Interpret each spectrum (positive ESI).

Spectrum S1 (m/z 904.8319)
small peaks at m/z 57.0327 [C3H5O+]; 69.0685 [C5H9+]; 71.0851 [C5H11+]; 83.0853 [C6H11+]; 95.0833; 109.0990; 113.0962 [C7H13O+]; 123.1158 [C9H15+]; 163.1470; 339.2878 [C21H39O3+]; 425.0241; 604.2646; 604.5963 [C40H78NO2+]; 606.1316; 608.0161; 631.5660 [C41H75O4+].
mid-size peaks at m/z 55.0532 [C4H7+]; 81.0697 [C6H9+]; 97.1010 [C7H13+]; 99.1153 [C7H15+]; 101.0691; 111.1156 [C8H15+]; 119.0860 [C9H11+]; 265.2514 [C18H33O+]; 606.5504; 607.5679 [C39H75O4+].
big peaks at m/z 603.5355 [C39H71O4+]; 605.5479 [C39H73O4+].
Lipid: TG 54:2 (C57H106O6, [M+NH4]+). Only the total of carbons and double bonds is known. Retention time: 660 s.

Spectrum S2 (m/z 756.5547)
small peaks at m/z 104.1057 [C5H14NO+]; 196.9298; 389.1489 [C21H26O5P+]; 390.1503; 496.3363; 560.2142; 598.7947; 699.2429.
mid-size peaks at m/z 124.9999 [C2H6O4P+].
big peaks at m/z 184.0732 [C5H15NO4P+]; 756.5527 [C42H79NO8P+ precursor].
PC 34:3, C42H78NO8P, [M+H]+; phosphatidylcholine by its class-specific fragments. Retention time: 613 s.

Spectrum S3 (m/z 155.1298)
small peaks at m/z 85.8804; 86.1165.
mid-size peaks at m/z 55.0531 [C4H7+]; 85.0761 [C4H9N2+ (loss of C3H6N2)]; 155.1287 [C7H15N4+ precursor].
big peaks at m/z 42.0333 [C2H4N+]; 58.0648 [C3H8N+ (loss of C4H7N3)]; 112.0865 [C5H10N3+ (loss of C2H5N)].
C7H15N4+; most likely C7H14N4 as [M+H]+. No structure assigned. Retention time: 801 s.
Chance of each structure for C7H14N4 [M+H]+: 1,3,6,8-tetrazatricyclo[4.3.1.13,8]undecane, C1CN2CN3CN1CN(C2)C3, p=0.26; 2-methyl-1,3,5,7-tetrazatricyclo[3.3.1.13,7]decane, CC1N2CN3CN(C2)CN1C3, p=0.09; CN1CN2CC(=N)CN(C1)C2 (in silico), p=0.04; something else, p=0.61

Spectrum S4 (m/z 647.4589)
small peaks at m/z 189.1619 [C14H21+]; 235.0527; 291.1145; 295.8863; 311.1602; 347.7873; 350.0608; 385.2256; 403.2374 [C24H36O3P+]; 443.4938; 448.8466; 479.2704 [C30H40O3P+]; 535.3311 [C34H48O3P+]; 591.3870; 592.1497; 644.4016.
mid-size peaks at m/z 147.1172 [C11H15+]; 441.2899.
big peaks at m/z 57.0690 [C4H9+]; 347.1765; 647.4555 [C42H64O3P+ precursor].
C42H64O3P+; most likely C42H63O3P as [M+H]+. No structure assigned. Class: Benzene and substituted derivatives. Retention time: 686 s.
Chance of each structure for C42H63O3P [M+H]+: Irgafos 168, CC(C)(C)c1ccc(OP(Oc2ccc(C(C)(C)C)cc2C(C)(C)C)Oc2ccc(C(C)(C)C)cc2C(C)(C)C)c(C(C)(C)C)c1, p=0.30; tris(3,5-ditert-butylphenyl) phosphite, CC(C)(C)c1cc(OP(Oc2cc(C(C)(C)C)cc(C(C)(C)C)c2)Oc2cc(C(C)(C)C)cc(C(C)(C)C)c2)cc(C(C)(C)C)c1, p=0.07; something else, p=0.63

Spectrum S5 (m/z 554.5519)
small peaks at m/z 43.0527; 56.0493; 69.0685 [C5H9+]; 70.0656; 79.0533 [C6H7+]; 83.0859; 90.0904; 97.0995; 98.0958; 107.0833; 125.0995; 142.0624; 244.2442; 264.2707; 269.8410; 270.3122; 271.2847; 283.2991; 284.2613; 298.3516; 311.6790; 312.2954; 316.3206 [C19H42NO2+]; 316.3579; 316.9108; 554.5517 [C35H72NO3+ precursor].
mid-size peaks at m/z 57.0688 [C4H9+]; 85.1014 [C6H13+]; 88.0754; 96.0808; 102.0904; 109.0996 [C8H13+].
big peaks at m/z 270.2791 [C17H36NO+]; 283.2633 [C18H35O2+]; 298.3103 [C19H40NO+]; 311.2943 [C20H39O2+].
The ion is C35H72NO3+. Retention time: 631 s.

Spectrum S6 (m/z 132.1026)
small peaks at m/z 60.0565; 62.9298.
mid-size peaks at m/z 58.0651 [C3H8N+ (loss of C3H6O2)]; 60.0794 [C3H10N+ (loss of C3H4O2)].
big peaks at m/z 45.0324 [C2H5O+ (loss of C4H9NO)]; 73.0276 [C3H5O2+ (loss of C3H9N)].
The ion is C6H14NO2+. Retention time: 801 s.
Chance of each structure for C6H14NO2 [M]+: 2-formyloxyethyl(trimethyl)azanium, C[N+](C)(C)CCOC=O, p=0.26; something else, p=0.74

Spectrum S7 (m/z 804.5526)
small peaks at m/z 57.0690; 67.0529; 71.0727; 81.0698; 83.0847 [C6H11+]; 93.0694; 95.0846; 109.1002; 121.1008; 133.1014 [C10H13+]; 245.2224; 263.2358; 465.2373; 502.3243; 600.5062; 622.4862; 804.5506 [C44H80NNaO8P+ precursor].
mid-size peaks at m/z 86.0961 [C5H12N+]; 599.5032; 745.4778 [C41H71NaO8P+ (loss of C3H9N)].
big peaks at m/z 146.9816 [C2H5NaO4P+]; 621.4858.
C44H80NNaO8P+; most likely C44H80NO8P as [M+Na]+. No structure assigned. Class: Glycerophospholipids. Retention time: 616 s.

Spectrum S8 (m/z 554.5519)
small peaks at m/z 55.0536; 70.0641; 83.0849 [C6H11+]; 85.1007 [C6H13+]; 95.0845 [C7H11+]; 97.0998; 106.0851; 109.1003; 288.2901 [C17H38NO2+]; 316.3222; 554.5502 [C35H72NO3+ precursor].
mid-size peaks at m/z 43.0532 [C3H7+]; 57.0691 [C4H9+]; 71.0851 [C5H11+]; 102.0906.
big peaks at m/z 88.0752; 270.2791 [C17H36NO+]; 283.2626 [C18H35O2+]; 298.3105 [C19H40NO+]; 311.2948 [C20H39O2+].
The ion is C35H72NO3+. Retention time: 597 s.

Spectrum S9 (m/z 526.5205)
small peaks at m/z 55.0534; 69.0690 [C5H9+]; 70.0639; 73.0275 [C3H5O2+]; 81.0698 [C6H9+]; 85.1011 [C6H13+]; 88.0383; 106.0846; 226.2522; 247.0878; 271.2826; 526.5162 [C33H68NO3+ precursor].
mid-size peaks at m/z 43.0532 [C3H7+]; 57.0693 [C4H9+]; 71.0851 [C5H11+]; 88.0749; 102.0905; 288.2890 [C17H38NO2+].
big peaks at m/z 270.2788 [C17H36NO+]; 283.2627 [C18H35O2+].
The ion is C33H68NO3+. Retention time: 586 s.

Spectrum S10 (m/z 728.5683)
small peaks at m/z 108.0804; 119.0851; 203.1764; 254.2453; 272.2565 [C16H34NO2+]; 277.2513 [C19H33O+]; 277.2682; 294.2777; 310.2737 [C19H36NO2+]; 312.2525; 338.3043; 350.3074; 518.4935 [C34H64NO2+]; 531.5027; 532.5089 [C35H66NO2+]; 549.5068; 711.5583.
mid-size peaks at m/z 259.2410 [C19H31+]; 276.2682 [C19H34N+]; 368.3149 [C22H42NO3+].
big peaks at m/z 530.4922 [C35H64NO2+]; 548.5027 [C35H66NO3+]; 710.5563 [C41H76NO8+ (loss of H2O)].
C41H78NO9+; most likely C41H77NO9 as [M+H]+. No structure assigned. Class: Sphingolipids. Retention time: 597 s.

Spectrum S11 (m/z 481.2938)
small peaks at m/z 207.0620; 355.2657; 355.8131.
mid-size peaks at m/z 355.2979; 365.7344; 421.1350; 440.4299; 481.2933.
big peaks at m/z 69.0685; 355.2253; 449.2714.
Not annotated. Retention time: 619 s.

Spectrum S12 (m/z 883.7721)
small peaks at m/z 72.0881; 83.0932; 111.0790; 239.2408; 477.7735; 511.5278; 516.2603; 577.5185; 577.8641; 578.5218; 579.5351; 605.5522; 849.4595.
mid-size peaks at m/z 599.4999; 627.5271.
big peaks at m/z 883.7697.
Unassigned. Retention time: 646 s.

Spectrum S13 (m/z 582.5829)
small peaks at m/z 43.0535; 69.0693; 70.0648; 71.0852; 85.1002; 102.0904; 299.3140; 312.2974; 316.3211 [C19H42NO2+]; 339.3254; 582.5804 [C37H76NO3+ precursor].
mid-size peaks at m/z 57.0692 [C4H9+]; 88.0752.
big peaks at m/z 298.3105 [C19H40NO+]; 311.2946 [C20H39O2+].
The ion is C37H76NO3+. Retention time: 623 s.

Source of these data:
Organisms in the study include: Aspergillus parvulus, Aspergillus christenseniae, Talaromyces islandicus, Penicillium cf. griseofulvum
Instrument: 6545 Q-TOF LC/MS
Title: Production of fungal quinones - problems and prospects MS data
